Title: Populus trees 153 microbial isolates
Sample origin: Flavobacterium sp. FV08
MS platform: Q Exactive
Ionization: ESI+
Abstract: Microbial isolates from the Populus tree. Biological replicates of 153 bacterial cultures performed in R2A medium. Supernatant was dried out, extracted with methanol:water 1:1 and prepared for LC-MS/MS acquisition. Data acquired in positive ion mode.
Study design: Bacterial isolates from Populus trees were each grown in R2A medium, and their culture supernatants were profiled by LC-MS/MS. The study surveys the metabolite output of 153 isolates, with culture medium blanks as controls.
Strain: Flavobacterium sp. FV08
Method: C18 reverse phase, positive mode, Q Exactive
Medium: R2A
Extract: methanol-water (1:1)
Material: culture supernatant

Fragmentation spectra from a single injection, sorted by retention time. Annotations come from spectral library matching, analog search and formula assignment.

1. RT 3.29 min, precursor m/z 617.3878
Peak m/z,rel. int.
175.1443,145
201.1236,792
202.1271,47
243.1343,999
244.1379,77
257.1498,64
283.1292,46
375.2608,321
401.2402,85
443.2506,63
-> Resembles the [M+H]+ spectrum of deferoxamine (CC(=O)N(O)CCCCCNC(=O)CCC(=O)N(O)CCCCCNC(=O)CCC(=O)N(O)CCCCCN, m/z 561.3606); the precursor differs by +C3H4O. 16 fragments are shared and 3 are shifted. Likely C28H52N6O9, observed as [M+H]+. Treat the relationship as a lead only.
Peaks: 443.2506 C20H35N4O7+ loss of C8H18N2O2; 401.2402 C18H33N4O6+; 375.2608 C17H35N4O5+; 283.1292 C13H19N2O5+; 257.1498 C12H21N2O4+; 243.1343 C11H19N2O4+; 201.1236 C9H17N2O3+; 175.1443 C8H19N2O2+

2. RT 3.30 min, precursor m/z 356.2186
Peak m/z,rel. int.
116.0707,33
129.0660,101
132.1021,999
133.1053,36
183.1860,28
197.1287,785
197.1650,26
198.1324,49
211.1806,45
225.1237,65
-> C17H30N3O5+; most likely C17H29N3O5 as [M+H]+. No structure assigned.
Peaks: 225.1237 C11H17N2O3+ loss of C6H13NO2; 211.1806 C12H23N2O+ loss of C5H7NO4; 197.1287 C10H17N2O2+ loss of C7H13NO3; 132.1021 C6H14NO2+; 129.0660 C5H9N2O2+

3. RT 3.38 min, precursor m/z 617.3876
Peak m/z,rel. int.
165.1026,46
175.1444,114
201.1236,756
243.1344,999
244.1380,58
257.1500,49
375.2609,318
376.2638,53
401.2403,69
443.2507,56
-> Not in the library, but it fragments like deferoxamine (CC(=O)N(O)CCCCCNC(=O)CCC(=O)N(O)CCCCCNC(=O)CCC(=O)N(O)CCCCCN) offset by +56.0262 = +C3H4O. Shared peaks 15, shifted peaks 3. Ion C28H53N6O9+, neutral C28H52N6O9. The formula is firmer than the structure.
Peaks: 401.2403 C18H33N4O6+; 375.2609 C17H35N4O5+; 257.1500 C12H21N2O4+; 243.1344 C11H19N2O4+; 201.1236 C9H17N2O3+; 175.1444 C8H19N2O2+; 165.1026 C9H13N2O+

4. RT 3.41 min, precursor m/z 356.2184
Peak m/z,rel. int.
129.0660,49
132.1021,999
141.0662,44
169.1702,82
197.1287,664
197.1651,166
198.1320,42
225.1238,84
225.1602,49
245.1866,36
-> C17H30N3O5+; most likely C17H29N3O5 as [M+H]+. No structure assigned.
Peaks: 225.1602 C12H21N2O2+ loss of C5H9NO3; 225.1238 C11H17N2O3+ loss of C6H13NO2; 197.1651 C11H21N2O+ loss of C6H9NO4; 197.1287 C10H17N2O2+ loss of C7H13NO3; 169.1702 C10H21N2+ loss of C7H9NO5; 141.0662 C6H9N2O2+; 132.1021 C6H14NO2+; 129.0660 C5H9N2O2+

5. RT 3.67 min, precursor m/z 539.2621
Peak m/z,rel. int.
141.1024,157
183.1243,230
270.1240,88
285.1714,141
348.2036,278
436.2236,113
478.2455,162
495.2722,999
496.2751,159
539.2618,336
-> C27H35N6O6+; most likely C27H34N6O6 as [M+H]+. No structure assigned. Likely class: Carboxylic acids and derivatives.
Peaks: 539.2618 precursor; 495.2722 C26H35N6O4+ loss of CO2; 478.2455 C26H32N5O4+ loss of CH3NO2; 436.2236 C25H30N3O4+ loss of C2H5N3O2; 348.2036 C17H26N5O3+ loss of C10H9NO3; 285.1714 C16H21N4O+; 270.1240 C15H16N3O2+; 183.1243 C8H15N4O+; 141.1024 C7H13N2O+

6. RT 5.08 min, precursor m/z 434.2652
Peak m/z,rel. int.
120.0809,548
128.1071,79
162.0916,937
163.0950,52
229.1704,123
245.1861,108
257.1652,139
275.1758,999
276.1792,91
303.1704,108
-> C23H36N3O5+; most likely C23H35N3O5 as [M+H]+. No structure assigned.
Peaks: 303.1704 C17H23N2O3+ loss of C6H13NO2; 275.1758 C16H23N2O2+ loss of C7H13NO3; 257.1652 C16H21N2O+ loss of C7H15NO4; 245.1861 C12H25N2O3+ loss of C11H11NO2; 229.1704 C15H21N2+; 162.0916 C10H12NO+; 128.1071 C7H14NO+; 120.0809 C8H10N+

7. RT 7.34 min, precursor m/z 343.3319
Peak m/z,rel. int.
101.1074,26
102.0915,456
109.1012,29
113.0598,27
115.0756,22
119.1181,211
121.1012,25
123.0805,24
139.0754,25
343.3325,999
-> The ion is C20H43N2O2+.
Peaks: 343.3325 precursor; 139.0754 C8H11O2+; 123.0805 C8H11O+; 121.1012 C9H13+; 119.1181 C5H15N2O+; 115.0756 C6H11O2+; 113.0598 C6H9O2+; 109.1012 C8H13+; 102.0915 C5H12NO+; 101.1074 C5H13N2+

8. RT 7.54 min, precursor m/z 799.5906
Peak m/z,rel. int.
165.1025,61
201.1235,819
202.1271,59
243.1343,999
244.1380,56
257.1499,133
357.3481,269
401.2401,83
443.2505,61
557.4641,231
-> No annotation.

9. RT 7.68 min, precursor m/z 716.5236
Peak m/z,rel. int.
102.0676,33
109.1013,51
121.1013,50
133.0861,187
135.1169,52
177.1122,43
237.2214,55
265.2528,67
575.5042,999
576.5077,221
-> Level 3: PE 34:2 | C39H74NO8P | [M+H]+.
Peaks: 575.5042 C37H67O4+ loss of C2H8NO4P; 265.2528 C18H33O+; 237.2214 C16H29O+; 135.1169 C10H15+; 121.1013 C9H13+; 109.1013 C8H13+

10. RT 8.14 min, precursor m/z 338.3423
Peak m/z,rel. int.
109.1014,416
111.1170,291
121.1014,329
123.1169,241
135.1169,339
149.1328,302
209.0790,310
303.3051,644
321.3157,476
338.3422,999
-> [M+H]+ of C22H43NO. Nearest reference: FA 22:1 amide; the fit is partial. Double-bond position and branching are not determined. (fatty acid amide).
Peaks: 338.3422 precursor; 321.3157 C22H41O+ loss of NH3; 303.3051 C22H39+ loss of H2O + NH3; 149.1328 C11H17+ loss of C11H27NO; 135.1169 C10H15+; 123.1169 C9H15+; 121.1014 C9H13+; 111.1170 C8H15+; 109.1014 C8H13+

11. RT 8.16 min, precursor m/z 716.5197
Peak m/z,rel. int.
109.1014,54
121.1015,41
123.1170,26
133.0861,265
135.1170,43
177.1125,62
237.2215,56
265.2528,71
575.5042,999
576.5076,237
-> The ion is C39H75NO8P+. Likely class: Glycerophospholipids.
Peaks: 575.5042 C37H67O4+ loss of C2H8NO4P; 265.2528 C18H33O+; 237.2215 C16H29O+; 135.1170 C10H15+; 121.1015 C9H13+; 109.1014 C8H13+

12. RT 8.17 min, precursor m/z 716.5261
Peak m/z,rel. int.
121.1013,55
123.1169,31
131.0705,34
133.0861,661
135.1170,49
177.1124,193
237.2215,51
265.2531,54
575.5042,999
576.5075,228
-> The ion is C39H75NO8P+. Likely class: Glycerophospholipids.
Peaks: 575.5042 C37H67O4+ loss of C2H8NO4P; 265.2531 C18H33O+; 237.2215 C16H29O+; 135.1170 C10H15+; 121.1013 C9H13+

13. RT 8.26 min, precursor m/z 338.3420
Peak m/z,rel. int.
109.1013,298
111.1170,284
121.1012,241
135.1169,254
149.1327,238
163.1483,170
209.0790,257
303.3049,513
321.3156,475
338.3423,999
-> C22H43NO, [M+H]+: FA 22:1 amide or an isomer (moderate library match). Class: fatty acid amide.
Peaks: 338.3423 precursor; 321.3156 C22H41O+ loss of NH3; 303.3049 C22H39+ loss of H2O + NH3; 163.1483 C12H19+ loss of C10H25NO; 149.1327 C11H17+ loss of C11H27NO; 135.1169 C10H15+; 121.1012 C9H13+; 111.1170 C8H15+; 109.1013 C8H13+

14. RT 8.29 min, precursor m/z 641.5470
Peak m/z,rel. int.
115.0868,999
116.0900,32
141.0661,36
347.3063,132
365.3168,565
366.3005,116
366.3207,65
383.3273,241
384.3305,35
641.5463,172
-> C37H73N2O6+; most likely C37H72N2O6 as [M+H]+. No structure assigned. Likely class: Carboxylic acids and derivatives.
Candidates for C37H72N2O6 [M+H]+, with the chance of each: CC(C)CCCCCCCCCCCC(CC(=O)NC(CCCN)C(=O)O)OC(=O)CC(O)CCCCCCCCCC(C)C (in silico), p=12%; CC(C)CCCCCCCCCCCC(O)CC(=O)NC(CCCN)C(=O)OC(CCCCCCCCCC(C)C)CC(=O)O (in silico), p=4%; none of these, p=84%
Peaks: 641.5463 precursor; 383.3273 C22H43N2O3+; 366.3005 C22H40NO3+; 365.3168 C22H41N2O2+; 347.3063 C22H39N2O+; 115.0868 C5H11N2O+

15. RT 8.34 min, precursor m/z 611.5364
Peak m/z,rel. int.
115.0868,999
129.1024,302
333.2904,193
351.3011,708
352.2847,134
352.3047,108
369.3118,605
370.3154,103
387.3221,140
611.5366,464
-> C36H71N2O5+; most likely C36H70N2O5 as [M+H]+. No structure assigned. Likely class: Carboxylic acids and derivatives.
Candidates for C36H70N2O5 [M+H]+, with the chance of each: CCCCCCCCCCCCCC(CC(=O)NC(CCCN)C(=O)O)OC(=O)CCCCCCCCCCCC(C)C (in silico), p=8%; CCCCCCCCCCCCCCC(=O)OC(CCCCCCCCCCCCC)CC(=O)NC(CCCN)C(=O)O (in silico), p=3%; CC(C)CCCCCCCCCCCC(=O)OC(CCCCCCCCCCC(C)C)CC(=O)NC(CCCN)C(=O)O (in silico), p=3%; none of these, p=86%
Peaks: 611.5366 precursor; 387.3221 C21H43N2O4+; 369.3118 C21H41N2O3+; 352.2847 C21H38NO3+; 351.3011 C21H39N2O2+; 333.2904 C21H37N2O+; 129.1024 C6H13N2O+; 115.0868 C5H11N2O+

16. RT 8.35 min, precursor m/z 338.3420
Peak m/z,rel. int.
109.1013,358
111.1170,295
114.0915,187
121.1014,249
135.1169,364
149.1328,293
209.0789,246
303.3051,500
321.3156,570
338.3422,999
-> Tentative: FA 22:1 amide (C22H43NO, [M+H]+). Compound class: fatty acid amide.
Peaks: 338.3422 precursor; 321.3156 C22H41O+ loss of NH3; 303.3051 C22H39+ loss of H2O + NH3; 149.1328 C11H17+ loss of C11H27NO; 135.1169 C10H15+; 121.1014 C9H13+; 114.0915 C6H12NO+; 111.1170 C8H15+; 109.1013 C8H13+

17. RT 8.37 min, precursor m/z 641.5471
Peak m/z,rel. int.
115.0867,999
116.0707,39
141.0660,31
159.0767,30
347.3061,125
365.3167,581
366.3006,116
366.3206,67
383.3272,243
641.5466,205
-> C37H73N2O6+; most likely C37H72N2O6 as [M+H]+. No structure assigned. Likely class: Carboxylic acids and derivatives.
Candidates for C37H72N2O6 [M+H]+, with the chance of each: CC(C)CCCCCCCCCCCC(CC(=O)NC(CCCN)C(=O)O)OC(=O)CC(O)CCCCCCCCCC(C)C (in silico), p=12%; CC(C)CCCCCCCCCCCC(O)CC(=O)NC(CCCN)C(=O)OC(CCCCCCCCCC(C)C)CC(=O)O (in silico), p=4%; none of these, p=84%
Peaks: 641.5466 precursor; 383.3272 C22H43N2O3+; 366.3006 C22H40NO3+; 365.3167 C22H41N2O2+; 347.3061 C22H39N2O+; 115.0867 C5H11N2O+

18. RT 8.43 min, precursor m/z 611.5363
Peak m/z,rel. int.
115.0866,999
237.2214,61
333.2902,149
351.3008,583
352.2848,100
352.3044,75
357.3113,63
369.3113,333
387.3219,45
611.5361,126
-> The ion is C36H71N2O5+. Likely class: Carboxylic acids and derivatives.
Peaks: 611.5361 precursor; 387.3219 C21H43N2O4+; 369.3113 C21H41N2O3+; 357.3113 C20H41N2O3+; 352.2848 C21H38NO3+; 351.3008 C21H39N2O2+; 333.2902 C21H37N2O+; 237.2214 C16H29O+; 115.0866 C5H11N2O+

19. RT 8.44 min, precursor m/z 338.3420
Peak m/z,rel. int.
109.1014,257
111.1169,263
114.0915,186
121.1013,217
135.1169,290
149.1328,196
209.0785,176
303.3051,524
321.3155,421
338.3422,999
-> [M+H]+ of C22H43NO. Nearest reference: FA 22:1 amide; the fit is partial. (fatty acid amide).
Peaks: 338.3422 precursor; 321.3155 C22H41O+ loss of NH3; 303.3051 C22H39+ loss of H2O + NH3; 149.1328 C11H17+ loss of C11H27NO; 135.1169 C10H15+; 121.1013 C9H13+; 114.0915 C6H12NO+; 111.1169 C8H15+; 109.1014 C8H13+

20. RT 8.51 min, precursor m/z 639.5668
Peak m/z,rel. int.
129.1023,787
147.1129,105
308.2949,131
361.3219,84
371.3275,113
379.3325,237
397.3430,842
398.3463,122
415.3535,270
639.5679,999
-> C38H75N2O5+; most likely C38H74N2O5 as [M+H]+. No structure assigned. Likely class: Carboxylic acids and derivatives.
Candidates for C38H74N2O5 [M+H]+, with the chance of each: CCCCCCCCCCCCCCC(=O)OC(CCCCCCCCC)CCCCCCCC(=O)NC(CCCN)C(=O)O, p=14%; CC(C)CCCCCCCCCCCC(=O)OC(CCCCCCCCCCCC(C)C)CC(=O)NC(CCCCN)C(=O)O (in silico), p=14%; none of these, p=72%
Peaks: 639.5679 precursor; 415.3535 C23H47N2O4+; 397.3430 C23H45N2O3+; 379.3325 C23H43N2O2+; 371.3275 C21H43N2O3+; 308.2949 C20H38NO+; 147.1129 C6H15N2O2+; 129.1023 C6H13N2O+

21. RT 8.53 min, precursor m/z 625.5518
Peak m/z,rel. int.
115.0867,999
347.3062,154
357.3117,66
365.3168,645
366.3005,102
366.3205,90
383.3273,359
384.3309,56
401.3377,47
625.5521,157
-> The ion is C37H73N2O5+. Likely class: Carboxylic acids and derivatives.
Peaks: 625.5521 precursor; 401.3377 C22H45N2O4+; 383.3273 C22H43N2O3+; 366.3005 C22H40NO3+; 365.3168 C22H41N2O2+; 357.3117 C20H41N2O3+; 115.0867 C5H11N2O+

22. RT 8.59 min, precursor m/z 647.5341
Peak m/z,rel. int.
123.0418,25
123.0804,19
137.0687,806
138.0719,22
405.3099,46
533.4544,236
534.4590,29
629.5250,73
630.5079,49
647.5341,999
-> C37H72N2NaO5+; most likely C37H72N2O5 as [M+Na]+. No structure assigned. Likely class: Carboxylic acids and derivatives.
Candidates for C37H72N2O5 [M+Na]+, with the chance of each: Ornithine-containing lipid, CC(C)CCCCCCCCCCCC(=O)OC(CCCCCCCCCCCC(C)C)CC(=O)NC(CCCN)C(=O)O, p=30%; NAOrn 15:0/17:0, CCCCCCCCCCCCCCC(=O)OC(CCCCCCCC)CCCCCCCC(=O)NC(CCCN)C(=O)O, p=4%; none of these, p=66%
Peaks: 647.5341 precursor; 630.5079 C37H69NNaO5+ loss of NH3; 629.5250 C37H70N2NaO4+ loss of H2O; 533.4544 C32H62NaO4+ loss of C5H10N2O; 405.3099 C22H42N2NaO3+; 137.0687 C5H10N2NaO+

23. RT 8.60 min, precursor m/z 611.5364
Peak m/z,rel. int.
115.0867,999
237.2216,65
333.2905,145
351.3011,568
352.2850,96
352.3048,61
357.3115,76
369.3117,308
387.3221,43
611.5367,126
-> C36H71N2O5+; most likely C36H70N2O5 as [M+H]+. No structure assigned. Likely class: Carboxylic acids and derivatives.
Candidates for C36H70N2O5 [M+H]+, with the chance of each: CCCCCCCCCCCCCC(CC(=O)NC(CCCN)C(=O)O)OC(=O)CCCCCCCCCCCC(C)C (in silico), p=8%; CCCCCCCCCCCCCCC(=O)OC(CCCCCCCCCCCCC)CC(=O)NC(CCCN)C(=O)O (in silico), p=3%; CC(C)CCCCCCCCCCCC(=O)OC(CCCCCCCCCCC(C)C)CC(=O)NC(CCCN)C(=O)O (in silico), p=3%; none of these, p=86%
Peaks: 611.5367 precursor; 387.3221 C21H43N2O4+; 369.3117 C21H41N2O3+; 357.3115 C20H41N2O3+; 352.2850 C21H38NO3+; 351.3011 C21H39N2O2+; 333.2905 C21H37N2O+; 237.2216 C16H29O+; 115.0867 C5H11N2O+

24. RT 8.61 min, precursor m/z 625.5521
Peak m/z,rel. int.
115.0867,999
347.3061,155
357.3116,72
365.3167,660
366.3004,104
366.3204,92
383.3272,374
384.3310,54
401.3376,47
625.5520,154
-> The ion is C37H73N2O5+. Likely class: Carboxylic acids and derivatives.
Peaks: 625.5520 precursor; 401.3376 C22H45N2O4+; 383.3272 C22H43N2O3+; 366.3004 C22H40NO3+; 365.3167 C22H41N2O2+; 357.3116 C20H41N2O3+; 115.0867 C5H11N2O+

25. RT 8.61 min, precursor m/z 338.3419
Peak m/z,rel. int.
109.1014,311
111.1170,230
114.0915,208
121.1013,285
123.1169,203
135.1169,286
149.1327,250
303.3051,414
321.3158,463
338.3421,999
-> Tentative: FA 22:1 amide (C22H43NO, [M+H]+). (fatty acid amide).
Peaks: 338.3421 precursor; 321.3158 C22H41O+ loss of NH3; 303.3051 C22H39+ loss of H2O + NH3; 149.1327 C11H17+ loss of C11H27NO; 135.1169 C10H15+; 123.1169 C9H15+; 121.1013 C9H13+; 114.0915 C6H12NO+; 111.1170 C8H15+; 109.1014 C8H13+

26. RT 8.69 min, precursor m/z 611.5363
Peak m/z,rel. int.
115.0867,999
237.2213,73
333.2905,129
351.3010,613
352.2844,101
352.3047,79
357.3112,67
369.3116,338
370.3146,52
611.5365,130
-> C36H71N2O5+; most likely C36H70N2O5 as [M+H]+. No structure assigned. Likely class: Carboxylic acids and derivatives.
Candidates for C36H70N2O5 [M+H]+, with the chance of each: CCCCCCCCCCCCCC(CC(=O)NC(CCCN)C(=O)O)OC(=O)CCCCCCCCCCCC(C)C (in silico), p=8%; CCCCCCCCCCCCCCC(=O)OC(CCCCCCCCCCCCC)CC(=O)NC(CCCN)C(=O)O (in silico), p=3%; CC(C)CCCCCCCCCCCC(=O)OC(CCCCCCCCCCC(C)C)CC(=O)NC(CCCN)C(=O)O (in silico), p=3%; none of these, p=86%
Peaks: 611.5365 precursor; 369.3116 C21H41N2O3+; 357.3112 C20H41N2O3+; 352.2844 C21H38NO3+; 351.3010 C21H39N2O2+; 333.2905 C21H37N2O+; 237.2213 C16H29O+; 115.0867 C5H11N2O+

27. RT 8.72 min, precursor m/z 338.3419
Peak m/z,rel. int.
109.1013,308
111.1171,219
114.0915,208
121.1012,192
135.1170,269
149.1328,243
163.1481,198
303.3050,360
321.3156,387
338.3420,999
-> C22H43NO, [M+H]+: FA 22:1 amide or an isomer (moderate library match). Double-bond position and branching are not determined. Belongs to fatty acid amide.
Peaks: 338.3420 precursor; 321.3156 C22H41O+ loss of NH3; 303.3050 C22H39+ loss of H2O + NH3; 163.1481 C12H19+ loss of C10H25NO; 149.1328 C11H17+ loss of C11H27NO; 135.1170 C10H15+; 121.1012 C9H13+; 114.0915 C6H12NO+; 111.1171 C8H15+; 109.1013 C8H13+

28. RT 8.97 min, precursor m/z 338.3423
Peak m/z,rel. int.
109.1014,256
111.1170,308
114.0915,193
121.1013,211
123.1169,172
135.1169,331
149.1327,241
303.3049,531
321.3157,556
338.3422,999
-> [M+H]+ of FA 22:1 amide, C22H43NO.
Peaks: 338.3422 precursor; 321.3157 C22H41O+ loss of NH3; 303.3049 C22H39+ loss of H2O + NH3; 149.1327 C11H17+ loss of C11H27NO; 135.1169 C10H15+; 123.1169 C9H15+; 121.1013 C9H13+; 114.0915 C6H12NO+; 111.1170 C8H15+; 109.1014 C8H13+

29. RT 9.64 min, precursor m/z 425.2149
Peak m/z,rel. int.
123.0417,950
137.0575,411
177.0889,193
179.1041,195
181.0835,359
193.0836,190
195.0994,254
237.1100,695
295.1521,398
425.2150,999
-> C20H34NaO8+; most likely C20H34O8 as [M+Na]+. No structure assigned.
Peaks: 425.2150 precursor; 295.1521 C14H24NaO5+ loss of C6H10O3; 237.1100 C11H18NaO4+ loss of C9H16O4; 195.0994 C9H16NaO3+; 193.0836 C9H14NaO3+; 181.0835 C8H14NaO3+; 179.1041 C9H16NaO2+; 177.0889 C9H14NaO2+; 137.0575 C6H10NaO2+; 123.0417 C5H8NaO2+

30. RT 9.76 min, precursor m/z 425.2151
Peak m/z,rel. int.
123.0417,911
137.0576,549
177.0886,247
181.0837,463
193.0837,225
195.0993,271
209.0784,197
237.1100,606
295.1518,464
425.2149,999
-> C20H34NaO8+; most likely C20H34O8 as [M+Na]+. No structure assigned.
Peaks: 425.2149 precursor; 295.1518 C14H24NaO5+ loss of C6H10O3; 237.1100 C11H18NaO4+ loss of C9H16O4; 209.0784 C9H14NaO4+; 195.0993 C9H16NaO3+; 193.0837 C9H14NaO3+; 181.0837 C8H14NaO3+; 177.0886 C9H14NaO2+; 137.0576 C6H10NaO2+; 123.0417 C5H8NaO2+

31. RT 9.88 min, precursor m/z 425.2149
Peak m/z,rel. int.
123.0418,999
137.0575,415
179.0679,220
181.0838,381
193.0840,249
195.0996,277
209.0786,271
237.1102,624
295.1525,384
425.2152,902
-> C20H34NaO8+; most likely C20H34O8 as [M+Na]+. No structure assigned.
Peaks: 425.2152 precursor; 295.1525 C14H24NaO5+ loss of C6H10O3; 237.1102 C11H18NaO4+ loss of C9H16O4; 209.0786 C9H14NaO4+; 195.0996 C9H16NaO3+; 193.0840 C9H14NaO3+; 181.0838 C8H14NaO3+; 179.0679 C8H12NaO3+; 137.0575 C6H10NaO2+; 123.0418 C5H8NaO2+

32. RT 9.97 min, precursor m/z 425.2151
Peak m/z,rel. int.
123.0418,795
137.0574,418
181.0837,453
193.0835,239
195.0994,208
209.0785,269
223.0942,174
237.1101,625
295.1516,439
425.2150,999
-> C20H34NaO8+; most likely C20H34O8 as [M+Na]+. No structure assigned.
Peaks: 425.2150 precursor; 295.1516 C14H24NaO5+ loss of C6H10O3; 237.1101 C11H18NaO4+ loss of C9H16O4; 223.0942 C10H16NaO4+; 209.0785 C9H14NaO4+; 195.0994 C9H16NaO3+; 193.0835 C9H14NaO3+; 181.0837 C8H14NaO3+; 137.0574 C6H10NaO2+; 123.0418 C5H8NaO2+

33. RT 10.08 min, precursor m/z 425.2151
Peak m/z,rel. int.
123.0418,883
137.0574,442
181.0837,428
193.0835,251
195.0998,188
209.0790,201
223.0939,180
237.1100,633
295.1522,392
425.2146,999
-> C20H34NaO8+; most likely C20H34O8 as [M+Na]+. No structure assigned.
Peaks: 425.2146 precursor; 295.1522 C14H24NaO5+ loss of C6H10O3; 237.1100 C11H18NaO4+ loss of C9H16O4; 223.0939 C10H16NaO4+; 209.0790 C9H14NaO4+; 195.0998 C9H16NaO3+; 193.0835 C9H14NaO3+; 181.0837 C8H14NaO3+; 137.0574 C6H10NaO2+; 123.0418 C5H8NaO2+

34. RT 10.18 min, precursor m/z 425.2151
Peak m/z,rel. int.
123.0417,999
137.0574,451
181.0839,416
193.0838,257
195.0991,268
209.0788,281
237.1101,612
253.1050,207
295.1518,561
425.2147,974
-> C20H34NaO8+; most likely C20H34O8 as [M+Na]+. No structure assigned.
Peaks: 425.2147 precursor; 295.1518 C14H24NaO5+ loss of C6H10O3; 253.1050 C11H18NaO5+ loss of C9H16O3; 237.1101 C11H18NaO4+ loss of C9H16O4; 209.0788 C9H14NaO4+; 195.0991 C9H16NaO3+; 193.0838 C9H14NaO3+; 181.0839 C8H14NaO3+; 137.0574 C6H10NaO2+; 123.0417 C5H8NaO2+

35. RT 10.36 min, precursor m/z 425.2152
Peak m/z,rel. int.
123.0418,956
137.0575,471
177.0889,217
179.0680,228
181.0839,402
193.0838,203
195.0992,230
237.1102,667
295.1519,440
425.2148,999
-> C20H34NaO8+; most likely C20H34O8 as [M+Na]+. No structure assigned.
Peaks: 425.2148 precursor; 295.1519 C14H24NaO5+ loss of C6H10O3; 237.1102 C11H18NaO4+ loss of C9H16O4; 195.0992 C9H16NaO3+; 193.0838 C9H14NaO3+; 181.0839 C8H14NaO3+; 179.0680 C8H12NaO3+; 177.0889 C9H14NaO2+; 137.0575 C6H10NaO2+; 123.0418 C5H8NaO2+

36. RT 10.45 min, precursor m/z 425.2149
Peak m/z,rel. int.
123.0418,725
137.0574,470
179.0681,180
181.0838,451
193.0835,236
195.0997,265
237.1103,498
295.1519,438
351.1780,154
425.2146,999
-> C20H34NaO8+; most likely C20H34O8 as [M+Na]+. No structure assigned.
Peaks: 425.2146 precursor; 351.1780 C17H28NaO6+ loss of C3H6O2; 295.1519 C14H24NaO5+ loss of C6H10O3; 237.1103 C11H18NaO4+ loss of C9H16O4; 195.0997 C9H16NaO3+; 193.0835 C9H14NaO3+; 181.0838 C8H14NaO3+; 179.0681 C8H12NaO3+; 137.0574 C6H10NaO2+; 123.0418 C5H8NaO2+

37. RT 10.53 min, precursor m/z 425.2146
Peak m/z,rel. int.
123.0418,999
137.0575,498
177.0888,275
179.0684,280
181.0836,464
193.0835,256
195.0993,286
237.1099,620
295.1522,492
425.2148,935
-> C20H34NaO8+; most likely C20H34O8 as [M+Na]+. No structure assigned.
Peaks: 425.2148 precursor; 295.1522 C14H24NaO5+ loss of C6H10O3; 237.1099 C11H18NaO4+ loss of C9H16O4; 195.0993 C9H16NaO3+; 193.0835 C9H14NaO3+; 181.0836 C8H14NaO3+; 179.0684 C8H12NaO3+; 177.0888 C9H14NaO2+; 137.0575 C6H10NaO2+; 123.0418 C5H8NaO2+

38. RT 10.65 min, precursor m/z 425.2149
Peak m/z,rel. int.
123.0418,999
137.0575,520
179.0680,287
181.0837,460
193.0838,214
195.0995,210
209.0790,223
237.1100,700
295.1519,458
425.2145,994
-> C20H34NaO8+; most likely C20H34O8 as [M+Na]+. No structure assigned.
Peaks: 425.2145 precursor; 295.1519 C14H24NaO5+ loss of C6H10O3; 237.1100 C11H18NaO4+ loss of C9H16O4; 209.0790 C9H14NaO4+; 195.0995 C9H16NaO3+; 193.0838 C9H14NaO3+; 181.0837 C8H14NaO3+; 179.0680 C8H12NaO3+; 137.0575 C6H10NaO2+; 123.0418 C5H8NaO2+

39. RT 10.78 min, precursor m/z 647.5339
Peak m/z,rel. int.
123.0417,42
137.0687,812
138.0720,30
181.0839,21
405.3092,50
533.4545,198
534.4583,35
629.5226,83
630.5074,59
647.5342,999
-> C37H72N2NaO5+; most likely C37H72N2O5 as [M+Na]+. No structure assigned. Likely class: Carboxylic acids and derivatives.
Candidates for C37H72N2O5 [M+Na]+, with the chance of each: Ornithine-containing lipid, CC(C)CCCCCCCCCCCC(=O)OC(CCCCCCCCCCCC(C)C)CC(=O)NC(CCCN)C(=O)O, p=30%; NAOrn 15:0/17:0, CCCCCCCCCCCCCCC(=O)OC(CCCCCCCC)CCCCCCCC(=O)NC(CCCN)C(=O)O, p=4%; none of these, p=66%
Peaks: 647.5342 precursor; 630.5074 C37H69NNaO5+ loss of NH3; 629.5226 C37H70N2NaO4+ loss of H2O; 533.4545 C32H62NaO4+ loss of C5H10N2O; 405.3092 C22H42N2NaO3+; 137.0687 C5H10N2NaO+; 123.0417 C5H8NaO2+
